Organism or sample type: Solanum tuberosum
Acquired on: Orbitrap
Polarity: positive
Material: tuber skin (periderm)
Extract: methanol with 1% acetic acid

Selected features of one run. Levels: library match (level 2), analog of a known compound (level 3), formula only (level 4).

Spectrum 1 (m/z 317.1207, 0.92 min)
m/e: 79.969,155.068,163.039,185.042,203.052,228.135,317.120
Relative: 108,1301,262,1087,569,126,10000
Ion C12H22NaO8+, likely [M+Na]+ of C12H22O8; structure open.
Peak assignments: 155.068 C6H12NaO3+; 163.039 C9H7O3+; 185.042 C6H10NaO5+; 203.052 C6H12NaO6+; 317.120 precursor

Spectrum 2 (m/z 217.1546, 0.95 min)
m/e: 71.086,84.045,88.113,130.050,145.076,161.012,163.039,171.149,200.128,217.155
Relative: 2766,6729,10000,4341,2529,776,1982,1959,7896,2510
Ion C10H21N2O3+, likely [M+H]+ of C10H20N2O3; structure open. Class: Carboxylic acids and derivatives.
Peak assignments: 71.086 C5H11+; 84.045 C4H6NO+; 88.113 C5H14N+; 130.050 C5H8NO3+ (C5H13N lost); 171.149 C9H19N2O+ (CH2O2 lost); 200.128 C10H18NO3+ (NH3 lost); 217.155 precursor
Candidates for C10H20N2O3 [M+H]+, with the chance of each: 2-amino-5-oxo-5-(pentylamino)pentanoic acid, CCCCCNC(=O)CCC(N)C(=O)O (0.17); CC(C)CCNC(=O)CCC(N)C(=O)O (in silico) (0.08); 2-amino-5-(2-methylbutylamino)-5-oxopentanoic acid, CCC(C)CNC(=O)CCC(N)C(=O)O (in silico) (0.05); none of these (0.70)

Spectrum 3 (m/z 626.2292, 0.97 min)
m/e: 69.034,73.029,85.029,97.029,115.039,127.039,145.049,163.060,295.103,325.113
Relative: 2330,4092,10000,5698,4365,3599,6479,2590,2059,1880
The ion is C25H40NO17+.
Peak assignments: 69.034 C4H5O+; 73.029 C3H5O2+; 85.029 C4H5O2+; 97.029 C5H5O2+; 115.039 C5H7O3+; 127.039 C6H7O3+; 145.049 C6H9O4+; 163.060 C6H11O5+; 295.103 C11H19O9+; 325.113 C12H21O10+

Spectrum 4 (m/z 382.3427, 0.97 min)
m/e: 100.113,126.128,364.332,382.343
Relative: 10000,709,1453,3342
Ion C22H44N3O2+, likely [M+H]+ of C22H43N3O2; structure open.
Peak assignments: 100.113 C6H14N+; 126.128 C8H16N+; 364.332 C22H42N3O+ (H2O lost); 382.343 precursor

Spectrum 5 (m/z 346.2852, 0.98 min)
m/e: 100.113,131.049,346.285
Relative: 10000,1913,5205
Ion C21H36N3O+, likely [M+H]+ of C21H35N3O; structure open.
Peak assignments: 100.113 C6H14N+; 131.049 C9H7O+; 346.285 precursor
Candidates for C21H35N3O [M+H]+, with the chance of each: CN(C)CCCCN(CCCCN(C)C)C(=O)C=Cc1ccccc1 (in silico) (0.21); none of these (0.79)

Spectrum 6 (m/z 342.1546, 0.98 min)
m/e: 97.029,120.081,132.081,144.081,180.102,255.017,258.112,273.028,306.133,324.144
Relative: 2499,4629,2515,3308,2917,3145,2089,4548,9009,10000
Ion C16H24NO7+, likely [M+H]+ of C16H23NO7; structure open.
Peak assignments: 97.029 C5H5O2+; 120.081 C8H10N+; 132.081 C9H10N+; 144.081 C10H10N+; 180.102 C10H14NO2+; 258.112 C15H16NO3+ (CH8O4 lost); 306.133 C16H20NO5+ (2 H2O lost); 324.144 C16H22NO6+ (H2O lost)
Candidates for C16H23NO7 [M+H]+, with the chance of each: COC(=O)C(Cc1ccccc1)NCC(=O)C(O)C(O)C(O)CO (0.20); COC(=O)C(Cc1ccccc1)NCC1(O)OC(CO)C(O)C1O (in silico) (0.06); none of these (0.74)

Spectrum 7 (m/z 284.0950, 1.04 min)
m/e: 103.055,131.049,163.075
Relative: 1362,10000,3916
The ion is C13H18NO4S+.
Peak assignments: 103.055 C8H7+; 131.049 C9H7O+; 163.075 C10H11O2+

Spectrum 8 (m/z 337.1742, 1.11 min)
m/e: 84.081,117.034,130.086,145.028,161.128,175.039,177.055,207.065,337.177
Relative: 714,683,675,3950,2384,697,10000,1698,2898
Ion C17H25N2O5+, likely [M+H]+ of C17H24N2O5; structure open.
Peak assignments: 84.081 C5H10N+; 117.034 C8H5O+; 130.086 C6H12NO2+; 145.028 C9H5O2+; 161.128 C7H17N2O2+; 175.039 C10H7O3+; 177.055 C10H9O3+; 207.065 C11H11O4+; 337.177 precursor
Candidates for C17H24N2O5 [M+H]+, with the chance of each: CNC(CCCCNC(=O)C=Cc1ccc(O)c(OC)c1)C(=O)O (in silico) (0.09); CNCCCCC(NC(=O)C=Cc1ccc(O)c(OC)c1)C(=O)O (in silico) (0.06); none of these (0.85)

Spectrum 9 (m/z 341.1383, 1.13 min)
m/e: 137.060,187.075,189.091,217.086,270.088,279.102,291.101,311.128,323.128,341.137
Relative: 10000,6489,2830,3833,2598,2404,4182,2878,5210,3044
The ion is C20H21O5+.
Peak assignments: 137.060 C8H9O2+; 187.075 C12H11O2+; 189.091 C12H13O2+; 217.086 C13H13O3+; 270.088 C16H14O4+•; 279.102 C18H15O3+ (C2H6O2 lost); 291.101 C19H15O3+ (CH6O2 lost); 311.128 C19H19O4+ (CH2O lost); 323.128 C20H19O4+ (H2O lost); 341.137 precursor

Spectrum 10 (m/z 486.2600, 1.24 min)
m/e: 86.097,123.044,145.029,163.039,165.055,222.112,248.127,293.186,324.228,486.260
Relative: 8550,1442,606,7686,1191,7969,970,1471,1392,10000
Ion C26H36N3O6+, likely [M+H]+ of C26H35N3O6; structure open.
Peak assignments: 86.097 C5H12N+; 123.044 C7H7O2+; 145.029 C9H5O2+; 163.039 C9H7O3+; 165.055 C9H9O3+; 222.112 C12H16NO3+; 293.186 C16H25N2O3+; 324.228 C17H30N3O3+; 486.260 precursor
Candidates for C26H35N3O6 [M+H]+, with the chance of each: CNCCCCN(CCCNC(=O)CCc1ccc(O)c(O)c1)C(=O)C=Cc1ccc(O)c(O)c1 (in silico) (0.10); O=C(C=Cc1ccc(O)c(O)c1)NCCCNCCCCCNC(=O)CCc1ccc(O)c(O)c1 (in silico) (0.05); CN(CCCCNCCCNC(=O)CCc1ccc(O)c(O)c1)C(=O)C=Cc1ccc(O)c(O)c1 (in silico) (0.04); none of these (0.81)

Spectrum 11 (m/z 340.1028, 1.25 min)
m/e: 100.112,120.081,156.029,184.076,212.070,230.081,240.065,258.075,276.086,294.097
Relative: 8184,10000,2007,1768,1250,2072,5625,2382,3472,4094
Ion C15H18NO8+, likely [M+H]+ of C15H17NO8; structure open. Class: Carboxylic acids and derivatives.
Peak assignments: 120.081 C8H10N+; 156.029 C6H6NO4+; 184.076 C12H10NO+; 212.070 C13H10NO2+; 230.081 C13H12NO3+; 240.065 C14H10NO3+; 276.086 C14H14NO5+ (CH2O2 + H2O lost); 294.097 C14H16NO6+ (CH2O2 lost)
Candidates for C15H17NO8 [M+H]+, with the chance of each: O=C(O)CC(O)(CC(=O)O)C(=O)NC(Cc1ccccc1)C(=O)O (0.18); O=C(O)CC(O)(CC(=O)NC(Cc1ccccc1)C(=O)O)C(=O)O (0.16); none of these (0.66)

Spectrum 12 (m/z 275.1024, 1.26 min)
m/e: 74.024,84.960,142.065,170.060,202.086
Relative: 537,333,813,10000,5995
Ion C14H15N2O4+, likely [M+H]+ of C14H14N2O4; structure open. Class: Harmala alkaloids.
Peak assignments: 74.024 C2H4NO2+; 142.065 C10H8N+; 170.060 C11H8NO+; 202.086 C12H12NO2+ (C2H3NO2 lost)
Candidates for C14H14N2O4 [M+H]+, with the chance of each: COC(=O)C1NC(C(=O)O)Cc2c1[nH]c1ccccc21 (in silico) (0.19); none of these (0.81)

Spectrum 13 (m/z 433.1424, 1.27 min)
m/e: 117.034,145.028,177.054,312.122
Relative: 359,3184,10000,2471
Ion C21H25N2O6S+, likely [M+H]+ of C21H24N2O6S; structure open.
Peak assignments: 145.028 C9H5O2+; 177.054 C10H9O3+; 312.122 C18H18NO4+
Candidates for C21H24N2O6S [M+H]+, with the chance of each: COc1cc(C=CC(=O)NCC(SCC(N)C(=O)O)c2ccc(O)cc2)ccc1O (in silico) (0.12); none of these (0.88)

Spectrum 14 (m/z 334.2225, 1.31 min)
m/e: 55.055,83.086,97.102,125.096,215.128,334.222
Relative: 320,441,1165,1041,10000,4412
Level 4: C16H32NO6+.
Peak assignments: 83.086 C6H11+; 97.102 C7H13+; 125.096 C8H13O+; 215.128 C11H19O4+; 334.222 precursor

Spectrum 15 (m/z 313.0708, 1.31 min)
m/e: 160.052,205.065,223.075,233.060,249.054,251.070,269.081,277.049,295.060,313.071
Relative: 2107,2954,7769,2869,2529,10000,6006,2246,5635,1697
Level 3: C17H12O6 | [M+H]+ | 4-(3,4-dihydroxyphenyl)-6,7-dihydroxynaphthalene-2-carboxylic acid or isomer | O=C(O)c1cc(-c2ccc(O)c(O)c2)c2cc(O)c(O)cc2c1.
Peak assignments: 160.052 C10H8O2+•; 205.065 C15H9O+; 223.075 C15H11O2+ (C2H2O4 lost); 233.060 C16H9O2+ (CH4O4 lost); 249.054 C16H9O3+ (CH2O2 + H2O lost); 251.070 C16H11O3+ (CH2O3 lost); 269.081 C16H13O4+ (CO2 lost); 277.049 C17H9O4+ (2 H2O lost); 295.060 C17H11O5+ (H2O lost); 313.071 precursor

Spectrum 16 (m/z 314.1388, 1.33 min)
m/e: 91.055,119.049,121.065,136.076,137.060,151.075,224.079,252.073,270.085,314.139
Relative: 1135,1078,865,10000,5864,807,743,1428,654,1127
The ion is C18H20NO4+.
Peak assignments: 91.055 C7H7+; 119.049 C8H7O+; 121.065 C8H9O+; 136.076 C8H10NO+; 137.060 C8H9O2+; 151.075 C9H11O2+; 314.139 precursor

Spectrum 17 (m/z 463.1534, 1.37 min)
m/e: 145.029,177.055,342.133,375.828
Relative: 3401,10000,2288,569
Ion C22H27N2O7S+, likely [M+H]+ of C22H26N2O7S; structure open. Class: Carboxylic acids and derivatives.
Peak assignments: 145.029 C9H5O2+; 177.055 C10H9O3+; 342.133 C19H20NO5+
Candidates for C22H26N2O7S [M+H]+, with the chance of each: COc1cc(C=CC(=O)NCC(SCC(N)C(=O)O)c2ccc(O)c(OC)c2)ccc1O (in silico) (0.14); none of these (0.86)

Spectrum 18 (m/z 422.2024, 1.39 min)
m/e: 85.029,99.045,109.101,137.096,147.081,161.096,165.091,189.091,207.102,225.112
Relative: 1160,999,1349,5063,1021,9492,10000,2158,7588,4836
Level 3: related to the [M+NH4]+ ion of a known compound, CC1=C(COC2OC(CO)C(O)C(O)C2O)C(C(CO)C(=O)O)CC1, with +C2H2O (+42.0106 Da). Likely C18H28O10, observed as [M+NH4]+. Treat the relationship as a lead only.
Peak assignments: 109.101 C8H13+; 137.096 C9H13O+; 147.081 C10H11O+; 161.096 C11H13O+; 165.091 C10H13O2+; 189.091 C12H13O2+; 207.102 C12H15O3+; 225.112 C12H17O4+

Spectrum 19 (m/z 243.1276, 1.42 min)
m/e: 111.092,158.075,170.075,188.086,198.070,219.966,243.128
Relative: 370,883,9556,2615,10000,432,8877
Ion C10H19N4OS+, likely [M+H]+ of C10H18N4OS; structure open.
Peak assignments: 158.075 C6H12N3S+ (C4H7NO lost); 170.075 C7H12N3S+ (C3H7NO lost); 188.086 C7H14N3OS+ (C3H5N lost); 198.070 C8H12N3OS+ (C2H7N lost); 243.128 precursor
Candidates for C10H18N4OS [M+H]+, with the chance of each: CCNC(=O)CSc1n[nH]c(C(C)(C)C)n1 (0.31); CN(C)C(=O)CSc1n[nH]c(C(C)(C)C)n1 (0.25); none of these (0.44)

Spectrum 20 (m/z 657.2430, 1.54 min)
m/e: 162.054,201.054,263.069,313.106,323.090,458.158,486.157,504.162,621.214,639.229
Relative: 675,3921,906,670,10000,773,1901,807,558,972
C33H34FN8O4S+ fits the precursor and fragments; [M+H]+ of C33H33FN8O4S. Structure not assigned.
Peak assignments: 639.229 C33H32FN8O3S+ (H2O lost)

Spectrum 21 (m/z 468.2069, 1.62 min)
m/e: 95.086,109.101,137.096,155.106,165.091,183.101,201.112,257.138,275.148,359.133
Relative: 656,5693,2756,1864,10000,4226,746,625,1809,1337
Ion C19H34NO12+, likely [M+NH4]+ of C19H30O12; structure open.
Peak assignments: 95.086 C7H11+; 109.101 C8H13+; 137.096 C9H13O+; 155.106 C9H15O2+; 165.091 C10H13O2+; 183.101 C10H15O3+; 201.112 C10H17O4+; 257.138 C13H21O5+; 359.133 C16H23O9+

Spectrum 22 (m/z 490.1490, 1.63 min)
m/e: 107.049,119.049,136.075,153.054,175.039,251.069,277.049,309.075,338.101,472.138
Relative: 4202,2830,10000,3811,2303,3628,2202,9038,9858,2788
The ion is C27H24NO8+.
Peak assignments: 107.049 C7H7O+; 119.049 C8H7O+; 136.075 C8H10NO+; 153.054 C8H9O3+; 175.039 C10H7O3+; 338.101 C19H16NO5+; 472.138 C27H22NO7+ (H2O lost)

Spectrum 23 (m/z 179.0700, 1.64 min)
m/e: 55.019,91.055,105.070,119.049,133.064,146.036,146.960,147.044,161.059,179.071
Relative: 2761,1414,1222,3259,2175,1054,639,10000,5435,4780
Level 2: Coniferyl aldehyde | C10H10O3 | [M+H]+ | COc1cc(C=CC=O)ccc1O.
Peak assignments: 55.019 C3H3O+; 91.055 C7H7+ benzyl/tropylium; 105.070 C8H9+ (C2H2O3 lost); 119.049 C8H7O+ (C2H4O2 lost); 133.064 C9H9O+ (CH2O2 lost); 147.044 C9H7O2+ coumaroyl acylium; 161.059 C10H9O2+ (H2O lost); 179.071 precursor

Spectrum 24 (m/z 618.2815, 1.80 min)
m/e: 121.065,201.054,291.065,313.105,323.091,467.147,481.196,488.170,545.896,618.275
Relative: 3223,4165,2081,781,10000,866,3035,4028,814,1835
Ion C34H40N3O8+, likely [M+H]+ of C34H39N3O8; structure open.
Peak assignments: 121.065 C8H9O+; 201.054 C12H9O3+; 291.065 C18H11O4+; 323.091 C19H15O5+; 467.147 C24H23N2O8+; 481.196 C26H29N2O7+; 488.170 C28H26NO7+; 618.275 precursor

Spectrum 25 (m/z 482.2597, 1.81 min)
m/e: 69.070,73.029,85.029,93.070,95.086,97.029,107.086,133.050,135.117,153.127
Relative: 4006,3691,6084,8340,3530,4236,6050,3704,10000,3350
Ion C21H40NO11+, likely [M+NH4]+ of C21H36O11; structure open.
Peak assignments: 69.070 C5H9+; 73.029 C3H5O2+; 85.029 C4H5O2+; 93.070 C7H9+; 95.086 C7H11+; 97.029 C5H5O2+; 107.086 C8H11+; 133.050 C5H9O4+; 135.117 C10H15+; 153.127 C10H17O+

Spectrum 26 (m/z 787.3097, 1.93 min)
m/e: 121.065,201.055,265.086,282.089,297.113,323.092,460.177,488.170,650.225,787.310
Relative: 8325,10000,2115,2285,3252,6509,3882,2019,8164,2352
Ion C42H47N2O13+, likely [M+H]+ of C42H46N2O13; structure open.
Peak assignments: 121.065 C8H9O+; 201.055 C12H9O3+; 265.086 C17H13O3+; 282.089 C17H14O4+•; 297.113 C18H17O4+; 323.092 C19H15O5+; 460.177 C27H26NO6+; 488.170 C28H26NO7+; 650.225 C34H36NO12+; 787.310 precursor

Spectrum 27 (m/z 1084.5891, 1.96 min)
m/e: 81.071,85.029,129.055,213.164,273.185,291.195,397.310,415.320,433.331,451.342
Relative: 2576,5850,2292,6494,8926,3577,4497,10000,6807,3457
Ion C51H90NO23+, likely [M+NH4]+ of C51H86O23; structure open.
Peak assignments: 81.071 C6H9+; 85.029 C4H5O2+; 129.055 C6H9O3+; 213.164 C16H21+; 273.185 C18H25O2+; 291.195 C18H27O3+; 397.310 C27H41O2+; 415.320 C27H43O3+; 433.331 C27H45O4+; 451.342 C27H47O5+

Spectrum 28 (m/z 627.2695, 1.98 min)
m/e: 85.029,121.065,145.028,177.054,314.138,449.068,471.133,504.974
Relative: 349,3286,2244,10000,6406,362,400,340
The ion is C36H39N2O8+. Class: Phenols.
Peak assignments: 121.065 C8H9O+; 145.028 C9H5O2+; 177.054 C10H9O3+; 314.138 C18H20NO4+

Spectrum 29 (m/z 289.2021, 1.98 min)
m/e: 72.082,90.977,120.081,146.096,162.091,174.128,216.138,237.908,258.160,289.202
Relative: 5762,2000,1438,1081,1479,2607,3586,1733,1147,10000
Formula C16H24N4O ([M+H]+), rings plus double bonds: 7. No structure assigned.
Peak assignments: 72.082 C4H10N+; 120.081 C8H10N+; 146.096 C10H12N+; 162.091 C10H12NO+; 174.128 C12H16N+; 216.138 C14H18NO+ (C2H7N3 lost); 258.160 C15H20N3O+ (CH5N lost); 289.202 precursor

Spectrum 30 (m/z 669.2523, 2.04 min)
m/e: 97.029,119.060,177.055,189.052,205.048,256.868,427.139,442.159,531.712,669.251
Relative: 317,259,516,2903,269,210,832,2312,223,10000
Ion C33H42NaO13+, likely [M+Na]+ of C33H42O13; structure open.
Peak assignments: 97.029 C5H5O2+; 177.055 C10H9O3+; 189.052 C9H10NaO3+; 205.048 C9H10NaO4+; 442.159 C22H27NaO8+•; 669.251 precursor
Candidates for C33H42O13 [M+Na]+, with the chance of each: COc1cc(CC2COC(c3cc(OC)c(OC(CO)C(O)c4cc(OC)c(O)c(OC)c4)c(OC)c3)C2CO)cc(OC)c1O (in silico) (0.13); none of these (0.87)
